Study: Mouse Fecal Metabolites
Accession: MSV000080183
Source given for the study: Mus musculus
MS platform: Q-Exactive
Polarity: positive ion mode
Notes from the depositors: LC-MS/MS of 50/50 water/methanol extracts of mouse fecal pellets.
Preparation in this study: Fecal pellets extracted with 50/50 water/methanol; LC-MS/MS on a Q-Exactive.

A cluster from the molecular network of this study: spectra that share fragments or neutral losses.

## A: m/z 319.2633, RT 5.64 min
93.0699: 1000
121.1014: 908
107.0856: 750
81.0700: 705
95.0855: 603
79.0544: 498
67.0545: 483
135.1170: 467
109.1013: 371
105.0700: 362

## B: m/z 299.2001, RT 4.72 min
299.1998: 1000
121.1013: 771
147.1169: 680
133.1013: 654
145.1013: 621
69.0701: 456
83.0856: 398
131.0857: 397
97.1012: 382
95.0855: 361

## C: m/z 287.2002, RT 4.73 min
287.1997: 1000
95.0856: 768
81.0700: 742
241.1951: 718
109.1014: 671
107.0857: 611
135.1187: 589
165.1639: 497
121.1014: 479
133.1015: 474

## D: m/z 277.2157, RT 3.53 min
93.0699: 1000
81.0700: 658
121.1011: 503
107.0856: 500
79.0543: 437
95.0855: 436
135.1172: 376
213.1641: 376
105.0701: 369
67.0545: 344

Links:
D to A: +42.0477, +C3H6
B to A: +20.0632, +CH8
C to B: +11.9999, +C

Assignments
D: C18H28O2, seen as [M+H]+: FA 18:4. The chain is known only by its carbons and double bonds. (fatty acid)
A: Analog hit: FA 20:3;O | [M+H-H2O]+ | delta +14.0157 | +CH2. Ion formula C21H35O2+. Suggests one more CH2 (methylated form or homolog).
B: The ion is C20H27O2+.
C: Assigned ions: 241.1951 C18H25+, 95.0856 C7H11+, 81.0700 C6H9+. The ion is C19H27O2+. Estimated probability 1.00.
